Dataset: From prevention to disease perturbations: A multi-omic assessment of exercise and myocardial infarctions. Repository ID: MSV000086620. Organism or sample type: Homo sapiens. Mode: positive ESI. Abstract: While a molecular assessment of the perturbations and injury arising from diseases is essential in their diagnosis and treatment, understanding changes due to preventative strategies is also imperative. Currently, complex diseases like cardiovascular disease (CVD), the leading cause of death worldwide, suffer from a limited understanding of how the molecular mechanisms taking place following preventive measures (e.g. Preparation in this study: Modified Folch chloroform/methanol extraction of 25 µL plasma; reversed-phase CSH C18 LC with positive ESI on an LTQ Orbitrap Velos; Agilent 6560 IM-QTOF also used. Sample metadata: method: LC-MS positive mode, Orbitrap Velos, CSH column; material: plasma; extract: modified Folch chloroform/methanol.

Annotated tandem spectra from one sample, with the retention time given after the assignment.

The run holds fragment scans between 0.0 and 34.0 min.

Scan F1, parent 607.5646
95.0852/26(C7H11+) 97.1008/14(C7H13+) 109.1010/21(C8H13+) 111.1166/9(C8H15+) 123.1167/13(C9H15+) 137.1324/6(C10H17+) 249.2576/4(C18H33+) 267.2680/13(C18H35O+) 495.2657/4 607.5651/100(precursor)
-> The ion is C39H75O4+. Retention 1494 s.

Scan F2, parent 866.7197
95.0852/40(C7H11+) 121.1011/39(C9H13+) 135.1168/32(C10H15+) 311.2575/27(C19H35O3+) 569.4573/33(C37H61O4+) 571.4712/67(C37H63O4+) 573.4876/43(C37H65O4+) 595.4726/31(C39H63O4+) 850.6024/100 852.5776/31
-> triacylglycerol; TG 52:7; C55H92O6; [M+NH4]+. Retention 1550 s.

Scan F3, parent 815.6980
184.0731/100(C5H15NO4P+)
-> sphingomyelin; SM 42:1;O2; C47H95N2O6P; [M+H]+. Sum composition; the individual chains are not resolved. Retention 1436 s.

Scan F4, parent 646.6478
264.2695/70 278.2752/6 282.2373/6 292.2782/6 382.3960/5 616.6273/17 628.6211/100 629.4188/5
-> Level 3: Cer 18:1;O2/25:0 | C43H85NO3 | [M+H-H2O]+. Retention 1533 s.

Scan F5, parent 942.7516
91.0540/87(C7H7+) 93.0696/67(C7H9+) 95.0852/82(C7H11+) 105.0697/66(C8H9+) 107.0854/55(C8H11+) 119.0855/81(C9H11+) 121.1011/61(C9H13+) 131.0856/75(C10H11+) 133.1012/76(C10H13+) 337.2739/100(C21H37O3+)
-> [M+NH4]+ of TG 58:11, C61H96O6 (rule-based lipid annotation). Retention 1558 s.

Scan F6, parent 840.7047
93.0696/48(C7H9+) 95.0852/94(C7H11+) 109.1011/70(C8H13+) 121.1011/72(C9H13+) 135.1168/53(C10H15+) 161.1324/58(C12H17+) 519.4403/81(C33H59O4+) 543.4402/63(C35H59O4+) 545.4561/73(C35H61O4+) 547.4724/100(C35H63O4+)
-> [M+NH4]+ of TG 50:6, C53H90O6 (rule-based lipid annotation). Only the total of carbons and double bonds is known. Retention 1548 s.

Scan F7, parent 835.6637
146.9817/15(C2H5NaO4P+) 652.6003/100 653.6033/57 776.5928/38(C44H84NNaO6P+ (loss of C3H9N)) 777.5954/24
-> [M+Na]+ of SM 42:2;O2, C47H93N2O6P. Retention 1376 s.

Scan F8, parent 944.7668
91.0539/59(C7H7+) 93.0696/51(C7H9+) 95.0852/89(C7H11+) 119.0855/54(C9H11+) 121.1010/58(C9H13+) 133.1012/65(C10H13+) 337.2737/57(C21H37O3+) 599.5029/69(C39H67O4+) 600.5069/100 648.5070/58
-> [M+NH4]+ of TG 58:10, C61H98O6 (rule-based lipid annotation). Retention 1579 s.
